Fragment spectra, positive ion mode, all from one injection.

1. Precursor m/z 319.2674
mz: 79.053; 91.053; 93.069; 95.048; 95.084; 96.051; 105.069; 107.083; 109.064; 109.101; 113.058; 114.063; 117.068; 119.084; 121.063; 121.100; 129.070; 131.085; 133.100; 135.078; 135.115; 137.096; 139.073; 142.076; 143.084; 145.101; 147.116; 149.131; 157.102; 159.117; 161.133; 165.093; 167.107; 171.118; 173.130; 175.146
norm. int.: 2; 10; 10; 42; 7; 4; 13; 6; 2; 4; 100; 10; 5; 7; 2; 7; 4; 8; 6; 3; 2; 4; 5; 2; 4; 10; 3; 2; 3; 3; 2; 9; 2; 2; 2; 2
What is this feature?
The ion is C21H35O2+. Observed at 8.9 min.
Assigned peaks: 165.093 = C10H13O2+ | 145.101 = C11H13+ | 133.100 = C10H13+ | 131.085 = C10H11+ | 121.100 = C9H13+ | 119.084 = C9H11+ | 117.068 = C9H9+ | 113.058 = C6H9O2+ | 105.069 = C8H9+ | 95.084 = C7H11+ | 95.048 = C6H7O+ | 93.069 = C7H9+ | 91.053 = C7H7+

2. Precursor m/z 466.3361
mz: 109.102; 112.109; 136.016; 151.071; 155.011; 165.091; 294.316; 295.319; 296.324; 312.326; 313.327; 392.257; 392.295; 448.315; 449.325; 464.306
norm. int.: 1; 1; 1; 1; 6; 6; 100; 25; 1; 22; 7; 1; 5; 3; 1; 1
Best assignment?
Likely formula C23H48NO6P ([M+H]+, ion C23H49NO6P+). Likely class: Glycerophospholipids. Observed at 8.8 min.
Assigned peaks: 392.295 = C20H43NO4P+ (loss of C3H6O2) | 312.326 = C20H42NO+ | 294.316 = C20H40N+ | 165.091 = C10H13O2+
Structure candidates for C23H48NO6P [M+H]+, most likely first: 0.09 CCCCCCCCC=CCCCCCCCCNCCOP(=O)(O)OCC(O)CO (in silico) | 0.91 something else

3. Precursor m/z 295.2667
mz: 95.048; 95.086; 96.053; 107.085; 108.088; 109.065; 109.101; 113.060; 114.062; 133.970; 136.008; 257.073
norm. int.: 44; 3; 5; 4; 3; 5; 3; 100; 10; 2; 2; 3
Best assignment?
The ion is C19H35O2+. Observed at 9.6 min.
Assigned peaks: 113.060 = C6H9O2+ | 109.065 = C7H9O+ | 95.048 = C6H7O+

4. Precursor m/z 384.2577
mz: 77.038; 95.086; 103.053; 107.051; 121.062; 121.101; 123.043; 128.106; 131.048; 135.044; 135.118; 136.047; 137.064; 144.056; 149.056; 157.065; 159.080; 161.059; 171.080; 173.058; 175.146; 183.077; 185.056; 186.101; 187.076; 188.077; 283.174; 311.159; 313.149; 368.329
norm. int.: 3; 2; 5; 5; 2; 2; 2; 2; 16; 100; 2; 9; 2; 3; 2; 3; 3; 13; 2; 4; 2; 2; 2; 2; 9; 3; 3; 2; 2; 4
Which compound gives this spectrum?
The ion is C24H34NO3+. Likely class: Benzodioxoles. Observed at 9.5 min.
Assigned peaks: 187.076 = C12H11O2+ | 161.059 = C10H9O2+ | 135.044 = C8H7O2+ | 131.048 = C9H7O+ | 107.051 = C7H7O+ | 103.053 = C8H7+

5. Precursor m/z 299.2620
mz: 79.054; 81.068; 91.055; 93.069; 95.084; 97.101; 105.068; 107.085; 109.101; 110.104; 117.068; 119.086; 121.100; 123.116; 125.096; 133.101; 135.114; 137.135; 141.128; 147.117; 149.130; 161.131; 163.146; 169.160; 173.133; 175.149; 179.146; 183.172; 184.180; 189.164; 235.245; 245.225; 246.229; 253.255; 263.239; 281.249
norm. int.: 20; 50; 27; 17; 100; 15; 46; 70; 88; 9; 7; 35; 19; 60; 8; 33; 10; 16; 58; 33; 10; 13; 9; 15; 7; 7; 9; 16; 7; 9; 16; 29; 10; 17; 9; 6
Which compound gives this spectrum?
Likely formula C18H34O3 ([M+H]+, ion C18H35O3+). Likely class: Fatty Acyls. Observed at 9.0 min.
Assigned peaks: 281.249 = C18H33O2+ (loss of H2O) | 263.239 = C18H31O+ (loss of 2 H2O) | 253.255 = C17H33O+ (loss of CH2O2) | 245.225 = C18H29+ (loss of 3 H2O) | 235.245 = C17H31+ (loss of CH2O2 + H2O) | 183.172 = C12H23O+ | 169.160 = C11H21O+ | 161.131 = C12H17+ | 147.117 = C11H15+ | 141.128 = C9H17O+ | 133.101 = C10H13+ | 125.096 = C8H13O+ | 123.116 = C9H15+ | 121.100 = C9H13+ | 119.086 = C9H11+ | 109.101 = C8H13+ | 107.085 = C8H11+ | 105.068 = C8H9+ | 97.101 = C7H13+ | 95.084 = C7H11+ | 93.069 = C7H9+ | 91.055 = C7H7+ | 81.068 = C6H9+ | 79.054 = C6H7+
Structure candidates for C18H34O3 [M+H]+, most likely first: 0.61 10-Oxooctadecanoic acid, CCCCCCCCC(=O)CCCCCCCCC(=O)O | 0.39 something else

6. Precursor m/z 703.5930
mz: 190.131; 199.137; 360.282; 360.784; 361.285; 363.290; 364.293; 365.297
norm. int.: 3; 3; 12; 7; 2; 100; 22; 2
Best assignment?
The ion is C42H80NaO6+. This ion alone may not settle the call. Observed at 9.1 min.

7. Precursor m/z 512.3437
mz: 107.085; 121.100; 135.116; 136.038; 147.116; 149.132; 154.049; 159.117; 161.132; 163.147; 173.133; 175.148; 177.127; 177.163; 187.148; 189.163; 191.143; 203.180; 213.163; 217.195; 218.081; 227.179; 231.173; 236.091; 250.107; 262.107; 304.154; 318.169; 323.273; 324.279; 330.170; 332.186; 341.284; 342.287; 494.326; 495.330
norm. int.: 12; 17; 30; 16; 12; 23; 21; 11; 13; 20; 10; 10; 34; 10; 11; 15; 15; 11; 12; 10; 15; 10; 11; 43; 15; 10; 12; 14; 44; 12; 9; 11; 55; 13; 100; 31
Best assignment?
Likely formula C31H45NO5 ([M+H]+, ion C31H46NO5+). Likely class: Steroids and steroid derivatives. Observed at 8.2 min.
Assigned peaks: 494.326 = C31H44NO4+ (loss of H2O) | 341.284 = C24H37O+ | 332.186 = C19H26NO4+ | 330.170 = C19H24NO4+ | 323.273 = C24H35+ | 318.169 = C18H24NO4+ | 304.154 = C17H22NO4+ | 262.107 = C14H16NO4+ | 250.107 = C13H16NO4+ | 236.091 = C12H14NO4+ | 231.173 = C16H23O+ | 227.179 = C17H23+ | 218.081 = C12H12NO3+ | 217.195 = C16H25+ | 213.163 = C16H21+ | 203.180 = C15H23+ | 191.143 = C13H19O+ | 189.163 = C14H21+ | 187.148 = C14H19+ | 177.163 = C13H21+ | 177.127 = C12H17O+ | 175.148 = C13H19+ | 173.133 = C13H17+ | 163.147 = C12H19+ | 161.132 = C12H17+ | 159.117 = C12H15+ | 154.049 = C7H8NO3+ | 149.132 = C11H17+ | 147.116 = C11H15+ | 136.038 = C7H6NO2+ | 135.116 = C10H15+ | 121.100 = C9H13+ | 107.085 = C8H11+
Structure candidates for C31H45NO5 [M+H]+, most likely first: 0.20 CC(CCC(=O)Nc1ccc(O)c(C(=O)O)c1)C1CCC2C3CCC4CC(O)CCC4(C)C3CCC12C (in silico) | 0.05 CC(CCC(=O)Nc1ccc(O)c(C(=O)O)c1)C1CCC2C3C(O)CC4CCCCC4(C)C3CCC12C | 0.75 something else

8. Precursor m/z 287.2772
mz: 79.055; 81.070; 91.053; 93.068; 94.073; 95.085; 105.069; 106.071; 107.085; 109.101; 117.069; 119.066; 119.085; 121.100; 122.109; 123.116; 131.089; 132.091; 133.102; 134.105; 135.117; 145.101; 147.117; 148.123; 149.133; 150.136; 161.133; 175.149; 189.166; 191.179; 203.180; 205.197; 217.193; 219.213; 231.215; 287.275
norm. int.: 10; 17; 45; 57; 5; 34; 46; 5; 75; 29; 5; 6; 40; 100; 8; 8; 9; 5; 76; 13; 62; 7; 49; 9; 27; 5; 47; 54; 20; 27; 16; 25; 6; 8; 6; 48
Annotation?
The ion is C21H35+. Observed at 9.1 min.
Assigned peaks: 287.275 = precursor | 219.213 = C16H27+ (loss of C5H8) | 217.193 = C16H25+ (loss of C5H10) | 205.197 = C15H25+ (loss of C6H10) | 203.180 = C15H23+ (loss of C6H12) | 191.179 = C14H23+ (loss of C7H12) | 189.166 = C14H21+ (loss of C7H14) | 175.149 = C13H19+ | 161.133 = C12H17+ | 149.133 = C11H17+ | 147.117 = C11H15+ | 145.101 = C11H13+ | 135.117 = C10H15+ | 133.102 = C10H13+ | 123.116 = C9H15+ | 121.100 = C9H13+ | 119.085 = C9H11+ | 117.069 = C9H9+ | 109.101 = C8H13+ | 107.085 = C8H11+ | 105.069 = C8H9+ | 95.085 = C7H11+ | 93.068 = C7H9+ | 91.053 = C7H7+ | 81.070 = C6H9+ | 79.055 = C6H7+

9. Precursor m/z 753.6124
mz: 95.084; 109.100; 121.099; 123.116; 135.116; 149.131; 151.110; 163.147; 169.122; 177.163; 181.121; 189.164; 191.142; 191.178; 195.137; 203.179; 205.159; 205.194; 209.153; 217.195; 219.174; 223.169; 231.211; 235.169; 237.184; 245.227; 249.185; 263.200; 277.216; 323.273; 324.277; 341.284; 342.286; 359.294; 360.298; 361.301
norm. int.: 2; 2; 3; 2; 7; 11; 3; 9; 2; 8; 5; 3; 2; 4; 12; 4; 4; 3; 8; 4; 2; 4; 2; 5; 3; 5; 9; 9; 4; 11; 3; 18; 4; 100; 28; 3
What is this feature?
The ion is C48H81O6+. Likely class: Steroids and steroid derivatives. Observed at 8.1 min.
Assigned peaks: 359.294 = C24H39O2+ | 341.284 = C24H37O+ | 323.273 = C24H35+ | 277.216 = C18H29O2+ | 263.200 = C17H27O2+ | 249.185 = C16H25O2+ | 245.227 = C18H29+ | 235.169 = C15H23O2+ | 223.169 = C14H23O2+ | 209.153 = C13H21O2+ | 205.159 = C14H21O+ | 195.137 = C12H19O2+ | 191.178 = C14H23+ | 181.121 = C11H17O2+ | 177.163 = C13H21+ | 163.147 = C12H19+ | 149.131 = C11H17+ | 135.116 = C10H15+
Structure candidates for C24H40O3 [2M+H]+, most likely first: 0.30 Lithocholic acid, CC(CCC(=O)O)C1CCC2C3CCC4CC(O)CCC4(C)C3CCC12C | 0.70 something else

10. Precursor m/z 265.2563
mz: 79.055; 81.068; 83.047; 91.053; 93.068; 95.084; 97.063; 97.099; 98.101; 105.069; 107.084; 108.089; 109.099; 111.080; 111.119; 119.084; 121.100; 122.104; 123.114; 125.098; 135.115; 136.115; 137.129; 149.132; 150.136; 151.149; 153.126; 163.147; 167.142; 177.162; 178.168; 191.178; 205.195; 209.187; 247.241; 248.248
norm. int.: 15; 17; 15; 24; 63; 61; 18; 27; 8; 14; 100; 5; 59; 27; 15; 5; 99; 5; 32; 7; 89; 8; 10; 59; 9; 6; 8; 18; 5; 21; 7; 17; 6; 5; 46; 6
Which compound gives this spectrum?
The ion is C18H33O+. Observed at 8.6 min.
Assigned peaks: 247.241 = C18H31+ (loss of H2O) | 205.195 = C15H25+ (loss of C3H8O) | 191.178 = C14H23+ (loss of C4H10O) | 177.162 = C13H21+ (loss of C5H12O) | 167.142 = C11H19O+ (loss of C7H14) | 163.147 = C12H19+ | 153.126 = C10H17O+ | 151.149 = C11H19+ | 149.132 = C11H17+ | 135.115 = C10H15+ | 125.098 = C8H13O+ | 121.100 = C9H13+ | 119.084 = C9H11+ | 111.119 = C8H15+ | 111.080 = C7H11O+ | 109.099 = C8H13+ | 107.084 = C8H11+ | 105.069 = C8H9+ | 97.099 = C7H13+ | 97.063 = C6H9O+ | 95.084 = C7H11+ | 93.068 = C7H9+ | 91.053 = C7H7+ | 83.047 = C5H7O+ | 81.068 = C6H9+ | 79.055 = C6H7+

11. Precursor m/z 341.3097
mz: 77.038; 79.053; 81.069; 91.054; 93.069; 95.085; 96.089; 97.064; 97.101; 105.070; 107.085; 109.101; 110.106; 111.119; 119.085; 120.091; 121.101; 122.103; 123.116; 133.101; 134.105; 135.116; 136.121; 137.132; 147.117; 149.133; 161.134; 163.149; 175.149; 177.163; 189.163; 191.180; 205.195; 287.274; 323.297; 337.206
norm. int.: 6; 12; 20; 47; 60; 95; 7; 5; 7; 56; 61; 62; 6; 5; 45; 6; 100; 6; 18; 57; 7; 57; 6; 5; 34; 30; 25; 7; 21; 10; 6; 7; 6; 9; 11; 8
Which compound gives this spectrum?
Likely formula C21H40O3 ([M+H]+, ion C21H41O3+). Observed at 9.1 min.
Assigned peaks: 323.297 = C21H39O2+ (loss of H2O) | 287.274 = C21H35+ (loss of 3 H2O) | 177.163 = C13H21+ | 175.149 = C13H19+ | 163.149 = C12H19+ | 149.133 = C11H17+ | 147.117 = C11H15+ | 137.132 = C10H17+ | 135.116 = C10H15+ | 133.101 = C10H13+ | 123.116 = C9H15+ | 121.101 = C9H13+ | 119.085 = C9H11+ | 111.119 = C8H15+ | 109.101 = C8H13+ | 107.085 = C8H11+ | 105.070 = C8H9+ | 97.101 = C7H13+ | 97.064 = C6H9O+ | 95.085 = C7H11+ | 93.069 = C7H9+ | 91.054 = C7H7+ | 81.069 = C6H9+ | 79.053 = C6H7+ | 77.038 = C6H5+

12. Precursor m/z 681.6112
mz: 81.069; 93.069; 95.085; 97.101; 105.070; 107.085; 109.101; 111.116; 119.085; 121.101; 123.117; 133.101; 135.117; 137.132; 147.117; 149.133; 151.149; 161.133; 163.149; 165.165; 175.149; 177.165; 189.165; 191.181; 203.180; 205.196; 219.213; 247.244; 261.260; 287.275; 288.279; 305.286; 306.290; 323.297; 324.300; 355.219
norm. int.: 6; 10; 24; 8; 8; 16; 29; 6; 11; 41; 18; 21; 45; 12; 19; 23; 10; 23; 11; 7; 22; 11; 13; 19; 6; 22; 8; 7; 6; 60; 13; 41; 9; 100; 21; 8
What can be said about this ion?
The ion is C42H81O6+. Observed at 9.1 min.
Assigned peaks: 323.297 = C21H39O2+ | 305.286 = C21H37O+ | 287.275 = C21H35+ | 261.260 = C19H33+ | 247.244 = C18H31+ | 219.213 = C16H27+ | 205.196 = C15H25+ | 203.180 = C15H23+ | 191.181 = C14H23+ | 189.165 = C14H21+ | 177.165 = C13H21+ | 175.149 = C13H19+ | 165.165 = C12H21+ | 163.149 = C12H19+ | 161.133 = C12H17+ | 151.149 = C11H19+ | 149.133 = C11H17+ | 147.117 = C11H15+ | 137.132 = C10H17+ | 135.117 = C10H15+ | 133.101 = C10H13+ | 123.117 = C9H15+ | 121.101 = C9H13+ | 119.085 = C9H11+ | 111.116 = C8H15+ | 109.101 = C8H13+ | 107.085 = C8H11+ | 105.070 = C8H9+ | 97.101 = C7H13+ | 95.085 = C7H11+ | 93.069 = C7H9+ | 81.069 = C6H9+

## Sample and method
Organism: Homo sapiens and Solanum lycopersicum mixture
Mass spectrometer: maXis
Serum percent: 0
Material: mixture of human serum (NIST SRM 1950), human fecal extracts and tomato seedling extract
Extract: 70/30 methanol/water, SPE Oasis HLB
Data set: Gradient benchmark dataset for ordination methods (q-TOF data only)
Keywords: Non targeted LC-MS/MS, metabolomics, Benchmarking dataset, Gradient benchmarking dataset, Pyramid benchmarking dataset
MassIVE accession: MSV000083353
